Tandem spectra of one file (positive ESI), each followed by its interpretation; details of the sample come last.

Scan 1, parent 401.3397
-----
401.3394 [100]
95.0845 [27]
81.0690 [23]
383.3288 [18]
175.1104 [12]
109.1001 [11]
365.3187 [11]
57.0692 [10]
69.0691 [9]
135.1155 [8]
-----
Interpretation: Main product ions: 383.3288 C27H43O+, 365.3187 C27H41+, 175.1104 C12H15O+, 109.1001 C8H13+, 95.0845 C7H11+, 81.0690 C6H9+. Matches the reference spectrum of 7-Oxocholesterol. Formula C27H44O2, ion [M+H]+, structure CC(C)CCCC(C)C1CCC2C3C(=O)C=C4CC(O)CCC4(C)C3CCC12C. It comes off at 15.0 min.

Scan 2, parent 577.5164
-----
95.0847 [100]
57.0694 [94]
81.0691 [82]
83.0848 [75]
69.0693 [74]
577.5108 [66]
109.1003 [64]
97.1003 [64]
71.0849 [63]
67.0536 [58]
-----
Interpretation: Assigned ions: 95.0847 C7H11+, 57.0694 C4H9+. Lipid DG 34:1 (C37H70O5, [M+H-H2O]+), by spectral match. Compound class: diacylglycerol. It comes off at 15.1 min.

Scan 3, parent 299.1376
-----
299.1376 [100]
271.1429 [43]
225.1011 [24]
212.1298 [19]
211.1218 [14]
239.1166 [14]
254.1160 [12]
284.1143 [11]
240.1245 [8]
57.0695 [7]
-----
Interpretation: Main product ions: 271.1429 C16H19N2O2+, 225.1011 C14H13N2O+. C17H19N2O3+; most likely C17H18N2O3 as [M+H]+. No structure assigned. Estimated probability 0.79. It comes off at 15.1 min.

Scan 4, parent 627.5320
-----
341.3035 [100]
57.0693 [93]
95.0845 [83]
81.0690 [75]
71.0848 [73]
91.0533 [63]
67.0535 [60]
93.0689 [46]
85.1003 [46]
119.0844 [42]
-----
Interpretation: Ion formula C39H72NaO4+; adduct and structure open. Another ion of the same compound would help confirm this. Estimated probability 0.90. It comes off at 15.1 min.

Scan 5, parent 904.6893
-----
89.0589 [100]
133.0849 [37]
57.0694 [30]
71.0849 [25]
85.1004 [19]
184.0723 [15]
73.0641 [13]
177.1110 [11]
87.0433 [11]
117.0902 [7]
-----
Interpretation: Peaks explained: 133.0849 C6H13O3+, 89.0589 C4H9O2+, 85.1004 C6H13+, 73.0641 C4H9O+, 71.0849 C5H11+, 57.0694 C4H9+. C46H98NO15+; most likely C46H94O15 as [M+NH4]+. No structure assigned. Likely class: Organooxygen compounds. Estimated probability 0.93. It comes off at 15.1 min.
Chance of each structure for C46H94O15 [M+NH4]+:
- 0.49 CCCCCCCCCCCCCCCCCCOCCOCCOCCOCCOCCOCCOCCOCCOCCOCCOCCOCCOCCOCCO
- 0.51 none of these

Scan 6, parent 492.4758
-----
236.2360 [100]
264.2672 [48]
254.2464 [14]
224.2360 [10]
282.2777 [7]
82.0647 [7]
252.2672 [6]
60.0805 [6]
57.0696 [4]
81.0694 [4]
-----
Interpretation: Peaks explained: 264.2672 C18H34N+, 236.2360 C16H30N+. Ion formula C32H62NO2+; adduct and structure open. Likely class: Sphingolipids. Estimated probability 1.00. It comes off at 15.1 min.

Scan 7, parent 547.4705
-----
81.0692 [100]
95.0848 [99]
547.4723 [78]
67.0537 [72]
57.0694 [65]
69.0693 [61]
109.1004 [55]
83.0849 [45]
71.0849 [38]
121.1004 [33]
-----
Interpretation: Fragments: 95.0848 C7H11+, 81.0692 C6H9+. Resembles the [M+H-H2O]+ spectrum of DG 34:1 (m/z 577.5190); the precursor differs by -C2H6. That gives C35H63O4+. The link is tentative. It comes off at 15.1 min.

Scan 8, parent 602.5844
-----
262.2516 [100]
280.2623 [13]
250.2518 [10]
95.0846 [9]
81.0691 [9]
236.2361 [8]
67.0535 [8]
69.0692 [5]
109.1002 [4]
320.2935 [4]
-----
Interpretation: Fragments: 280.2623 C18H34NO+, 262.2516 C18H32N+. C40H76NO2+; most likely C40H77NO3 as [M+H-H2O]+. No structure assigned. Likely class: Fatty Acyls. Estimated probability 0.96. It comes off at 15.1 min.

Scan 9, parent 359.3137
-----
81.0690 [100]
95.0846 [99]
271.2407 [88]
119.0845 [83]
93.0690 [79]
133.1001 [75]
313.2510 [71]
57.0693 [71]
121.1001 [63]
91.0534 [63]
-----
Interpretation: Fragment formulas: 271.2407 C20H31+, 95.0846 C7H11+, 81.0690 C6H9+. C21H43O4+; most likely C21H42O4 as [M+H]+. No structure assigned. Estimated probability 0.92. It comes off at 15.2 min.

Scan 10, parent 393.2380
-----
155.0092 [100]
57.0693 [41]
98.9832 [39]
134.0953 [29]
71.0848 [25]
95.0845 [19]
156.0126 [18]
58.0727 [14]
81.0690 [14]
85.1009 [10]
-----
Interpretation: Peaks explained: 155.0092 C3H8O5P+, 57.0693 C4H9+. Ion formula C19H38O6P+; adduct and structure open. Estimated probability 1.00. It comes off at 15.2 min.
Chance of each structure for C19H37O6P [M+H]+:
- 0.30 CPA(16:0/0:0), CCCCCCCCCCCCCCCC(=O)OCC1COP(=O)(O)O1
- 0.70 none of these

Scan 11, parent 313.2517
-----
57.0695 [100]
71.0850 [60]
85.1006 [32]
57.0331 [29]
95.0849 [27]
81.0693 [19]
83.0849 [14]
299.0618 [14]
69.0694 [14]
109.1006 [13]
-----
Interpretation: Fragment formulas: 85.1006 C6H13+, 71.0850 C5H11+, 57.0695 C4H9+. Ion formula C22H33O+; adduct and structure open. Estimated probability 0.99. It comes off at 15.2 min.

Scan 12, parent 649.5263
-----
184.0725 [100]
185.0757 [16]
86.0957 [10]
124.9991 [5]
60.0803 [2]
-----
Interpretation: Fragment formulas: 184.0725 C5H15NO4P+, 124.9991 C2H6O4P+, 86.0957 C5H12N+. Fragments are those of a sphingomyelin. Mass fits SM 30:0;O2, C35H73N2O6P, as [M+H]+. Sum composition; the individual chains are not resolved. It comes off at 15.2 min.

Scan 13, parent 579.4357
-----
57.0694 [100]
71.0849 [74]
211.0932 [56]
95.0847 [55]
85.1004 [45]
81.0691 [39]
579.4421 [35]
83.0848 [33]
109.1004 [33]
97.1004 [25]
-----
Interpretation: Ion formula C36H60NaO4+; adduct and structure open. Another ion of the same compound would help confirm this. Estimated probability 0.98. It comes off at 15.2 min.

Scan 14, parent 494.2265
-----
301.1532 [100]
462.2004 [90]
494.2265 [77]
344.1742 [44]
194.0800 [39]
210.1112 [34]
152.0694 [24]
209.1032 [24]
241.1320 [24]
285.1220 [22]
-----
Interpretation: Ion formula C27H32N3O6+; adduct and structure open. Likely class: Tetrapyrroles and derivatives. Estimated probability 0.92. It comes off at 15.3 min.

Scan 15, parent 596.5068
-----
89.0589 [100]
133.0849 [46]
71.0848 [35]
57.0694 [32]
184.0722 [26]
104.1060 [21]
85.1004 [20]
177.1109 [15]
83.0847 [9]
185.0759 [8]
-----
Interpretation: Ion formula C32H70NO8+; adduct and structure open. Likely class: Organooxygen compounds. Estimated probability 0.99. It comes off at 15.3 min.

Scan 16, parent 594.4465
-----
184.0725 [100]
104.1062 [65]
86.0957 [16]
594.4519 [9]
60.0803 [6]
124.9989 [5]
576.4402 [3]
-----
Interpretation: Fragments: 184.0725 C5H15NO4P+, 104.1062 C5H14NO+. Lipid: LPC 23:0 (C31H64NO7P, [M+H]+). It comes off at 15.3 min.

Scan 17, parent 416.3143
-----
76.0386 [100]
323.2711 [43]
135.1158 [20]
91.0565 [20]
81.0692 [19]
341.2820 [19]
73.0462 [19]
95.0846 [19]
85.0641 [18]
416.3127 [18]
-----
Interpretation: Peaks explained: 323.2711 C24H35+, 135.1158 C10H15+, 81.0692 C6H9+, 76.0386 C2H6NO2+. Ion formula C26H42NO3+; adduct and structure open. Likely class: Steroids and steroid derivatives. Estimated probability 1.00. It comes off at 15.4 min.

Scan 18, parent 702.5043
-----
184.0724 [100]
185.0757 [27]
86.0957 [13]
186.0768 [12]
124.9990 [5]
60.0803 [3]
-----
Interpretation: Main product ions: 184.0724 C5H15NO4P+, 124.9990 C2H6O4P+, 86.0957 C5H12N+. PC 30:2, C38H72NO8P, [M+H]+; phosphatidylcholine by its class-specific fragments. It comes off at 15.4 min.

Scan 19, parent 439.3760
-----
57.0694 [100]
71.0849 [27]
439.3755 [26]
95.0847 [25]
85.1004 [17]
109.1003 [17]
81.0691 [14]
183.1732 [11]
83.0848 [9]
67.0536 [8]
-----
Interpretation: Main product ions: 71.0849 C5H11+, 57.0694 C4H9+. Ion formula C27H51O4+; adduct and structure open. Likely class: Glycerolipids. Estimated probability 0.98. It comes off at 15.4 min.

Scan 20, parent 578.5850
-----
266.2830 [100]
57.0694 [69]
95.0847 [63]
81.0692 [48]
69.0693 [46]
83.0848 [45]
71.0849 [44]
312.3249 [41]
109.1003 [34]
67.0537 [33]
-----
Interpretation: Assigned ions: 266.2830 C18H36N+, 95.0847 C7H11+, 83.0848 C6H11+, 81.0692 C6H9+, 69.0693 C5H9+, 57.0694 C4H9+. Ion formula C38H76NO2+; adduct and structure open. Estimated probability 1.00. It comes off at 15.4 min.

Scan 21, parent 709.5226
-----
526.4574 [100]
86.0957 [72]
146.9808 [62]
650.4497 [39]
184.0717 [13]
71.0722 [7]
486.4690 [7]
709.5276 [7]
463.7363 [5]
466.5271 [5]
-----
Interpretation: Fragments: 526.4574 C35H60NO2+, 146.9808 C2H5NaO4P+, 86.0957 C5H12N+. C38H75N2NaO6P+; most likely C38H75N2O6P as [M+Na]+. No structure assigned. Likely class: Sphingolipids. Estimated probability 0.96. It comes off at 15.5 min.

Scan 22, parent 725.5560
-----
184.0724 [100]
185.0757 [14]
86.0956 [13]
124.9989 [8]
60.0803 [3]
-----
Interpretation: Peaks explained: 184.0724 C5H15NO4P+, 124.9989 C2H6O4P+, 86.0956 C5H12N+. Lipid SM 36:4;O2 (C41H77N2O6P, [M+H]+); chains and positions are not fixed. Estimated probability 0.90. It comes off at 15.5 min.

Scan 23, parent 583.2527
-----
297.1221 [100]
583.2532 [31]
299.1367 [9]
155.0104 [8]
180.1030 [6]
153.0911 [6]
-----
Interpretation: Peaks explained: 299.1367 C17H19N2O3+, 297.1221 C17H17N2O3+. Ion formula C33H35N4O6+; adduct and structure open. Estimated probability 0.91. It comes off at 15.5 min.
Chance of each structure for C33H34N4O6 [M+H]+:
- 0.06 COc1cn2c(c(Cc3c4n(cc(OC)c3=O)-c3c(ccnc3CC(C)C)C4O)c1=O)C(=O)c1ccnc(CC(C)C)c1-2 (in silico)
- 0.04 C=CC1=C(C)C(=O)NC1=Cc1[nH]c(Cc2[nH]c3c(c2CCC(=O)O)C(C)C2=C(C=C)C(=O)NC2=C3)c(CCC(=O)O)c1C
- 0.90 none of these

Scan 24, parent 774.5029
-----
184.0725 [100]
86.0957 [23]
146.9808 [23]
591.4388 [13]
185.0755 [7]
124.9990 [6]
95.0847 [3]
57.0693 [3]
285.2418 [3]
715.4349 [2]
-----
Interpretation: Fragment formulas: 184.0725 C5H15NO4P+, 124.9990 C2H6O4P+, 86.0957 C5H12N+. C44H73NO8P+; most likely C44H72NO8P as [M+H]+. No structure assigned. Likely class: Glycerophospholipids. Estimated probability 0.95. It comes off at 15.6 min.

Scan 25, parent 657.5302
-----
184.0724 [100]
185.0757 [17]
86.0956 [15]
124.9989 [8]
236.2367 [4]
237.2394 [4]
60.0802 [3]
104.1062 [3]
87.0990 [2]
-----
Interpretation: Fragments: 184.0724 C5H15NO4P+, 86.0956 C5H12N+. C37H74N2O5P+; most likely C37H75N2O6P as [M+H-H2O]+. No structure assigned. Likely class: Sphingolipids. Estimated probability 0.93. It comes off at 15.7 min.

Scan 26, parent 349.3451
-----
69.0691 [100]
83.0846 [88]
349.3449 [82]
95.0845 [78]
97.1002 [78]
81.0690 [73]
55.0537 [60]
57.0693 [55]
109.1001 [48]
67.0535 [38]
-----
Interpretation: Assigned ions: 83.0846 C6H11+, 69.0691 C5H9+. Ion formula C24H45O+; adduct and structure open. Likely class: Fatty Acyls. Estimated probability 1.00. It comes off at 15.8 min.

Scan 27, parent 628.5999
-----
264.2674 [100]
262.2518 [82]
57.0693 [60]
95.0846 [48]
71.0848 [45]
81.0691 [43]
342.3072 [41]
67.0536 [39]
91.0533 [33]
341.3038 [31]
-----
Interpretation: Peaks explained: 264.2674 C18H34N+, 262.2518 C18H32N+, 57.0693 C4H9+. ceramide; Cer 42:3;O2; C42H79NO3; [M+H-H2O]+. Sum composition; the individual chains are not resolved. It comes off at 15.8 min.

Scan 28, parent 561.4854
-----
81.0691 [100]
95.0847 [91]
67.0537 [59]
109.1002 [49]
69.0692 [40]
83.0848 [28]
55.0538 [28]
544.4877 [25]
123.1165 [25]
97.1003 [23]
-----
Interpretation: Assigned ions: 95.0847 C7H11+, 81.0691 C6H9+. Ion formula C36H65O4+; adduct and structure open. Estimated probability 0.99. It comes off at 15.8 min.

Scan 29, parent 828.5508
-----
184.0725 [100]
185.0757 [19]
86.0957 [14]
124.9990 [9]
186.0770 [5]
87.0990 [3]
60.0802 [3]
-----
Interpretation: Main product ions: 184.0725 C5H15NO4P+, 86.0957 C5H12N+. phosphatidylcholine; PC 40:9; C48H78NO8P; [M+H]+. It comes off at 16.0 min.

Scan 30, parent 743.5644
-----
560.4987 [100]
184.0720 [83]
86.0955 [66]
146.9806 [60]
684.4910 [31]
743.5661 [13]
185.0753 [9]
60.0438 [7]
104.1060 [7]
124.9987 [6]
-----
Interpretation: Fragment formulas: 146.9806 C2H5NaO4P+, 86.0955 C5H12N+. Lipid SM 34:0;O3 (C39H81N2O7P, [M+Na]+); chains and positions are not fixed. Estimated probability 0.94. It comes off at 16.0 min.

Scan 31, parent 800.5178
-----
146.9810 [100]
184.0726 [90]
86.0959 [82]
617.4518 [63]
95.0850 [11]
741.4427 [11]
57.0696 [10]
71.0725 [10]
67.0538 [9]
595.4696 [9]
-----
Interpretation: Main product ions: 741.4427 C41H67NaO8P+, 617.4518 C41H61O4+, 146.9810 C2H5NaO4P+, 95.0850 C7H11+, 86.0959 C5H12N+, 57.0696 C4H9+. Ion formula C44H76NNaO8P+; adduct and structure open. Estimated probability 0.98. It comes off at 16.0 min.

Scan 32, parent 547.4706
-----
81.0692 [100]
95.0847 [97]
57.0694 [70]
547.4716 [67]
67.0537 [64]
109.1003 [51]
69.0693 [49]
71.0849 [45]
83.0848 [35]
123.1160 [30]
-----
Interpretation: Assigned ions: 95.0847 C7H11+, 81.0692 C6H9+, 67.0537 C5H7+, 57.0694 C4H9+. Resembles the [M+H-H2O]+ spectrum of DG 34:1 (m/z 577.5190); the precursor differs by -C2H6. That gives C35H63O4+. Treat the relationship as a lead only. It comes off at 16.0 min.

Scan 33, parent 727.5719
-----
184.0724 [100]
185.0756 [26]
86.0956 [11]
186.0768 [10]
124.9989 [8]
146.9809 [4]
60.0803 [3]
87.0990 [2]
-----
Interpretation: Fragments: 184.0724 C5H15NO4P+, 124.9989 C2H6O4P+, 86.0956 C5H12N+. C41H80N2O6P+; most likely C41H79N2O6P as [M+H]+. No structure assigned. Likely class: Sphingolipids. Estimated probability 0.97. It comes off at 16.1 min.

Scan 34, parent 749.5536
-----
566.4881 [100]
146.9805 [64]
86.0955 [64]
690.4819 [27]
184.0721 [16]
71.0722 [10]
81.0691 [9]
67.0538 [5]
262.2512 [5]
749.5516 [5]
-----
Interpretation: C41H79N2NaO6P+; most likely C41H79N2O6P as [M+Na]+. No structure assigned. Estimated probability 0.97. It comes off at 16.2 min.

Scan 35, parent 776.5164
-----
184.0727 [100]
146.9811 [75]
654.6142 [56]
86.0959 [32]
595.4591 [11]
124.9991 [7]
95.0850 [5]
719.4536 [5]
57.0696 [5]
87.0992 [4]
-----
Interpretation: Peaks explained: 146.9811 C2H5NaO4P+, 86.0959 C5H12N+. Ion formula C42H76NNaO8P+; adduct and structure open. Likely class: Glycerophospholipids. Estimated probability 0.99. It comes off at 16.2 min.

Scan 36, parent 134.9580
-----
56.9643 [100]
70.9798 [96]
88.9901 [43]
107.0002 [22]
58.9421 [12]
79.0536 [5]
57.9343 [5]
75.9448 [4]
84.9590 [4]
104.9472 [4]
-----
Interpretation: No confident match or formula. It comes off at 16.3 min.

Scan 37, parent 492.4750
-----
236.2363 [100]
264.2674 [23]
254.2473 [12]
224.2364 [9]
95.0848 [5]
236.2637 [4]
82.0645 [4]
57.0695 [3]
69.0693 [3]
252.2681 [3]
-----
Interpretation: Lipid Cer 32:1;O2 (C32H63NO3, [M+H-H2O]+); chains and positions are not fixed. Estimated probability 0.97. It comes off at 16.3 min.

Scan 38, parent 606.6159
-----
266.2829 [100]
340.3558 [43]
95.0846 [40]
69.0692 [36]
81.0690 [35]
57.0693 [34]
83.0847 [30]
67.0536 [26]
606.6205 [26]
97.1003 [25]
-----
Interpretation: Main product ions: 340.3558 C22H46NO+, 266.2829 C18H36N+, 95.0846 C7H11+. Ion formula C40H80NO2+; adduct and structure open. Estimated probability 0.94. It comes off at 16.4 min.

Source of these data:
Organism: Homo sapiens
Acquired on: Orbitrap Fusion Lumos
Study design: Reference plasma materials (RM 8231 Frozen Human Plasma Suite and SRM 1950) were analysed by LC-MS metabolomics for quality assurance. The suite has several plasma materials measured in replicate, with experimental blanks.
Method: C18 HSS T3, positive mode
Group: suite 1 material B
Extract: cold ethanol protein precipitation
Material: plasma (NIST RM 8231 suite)
Data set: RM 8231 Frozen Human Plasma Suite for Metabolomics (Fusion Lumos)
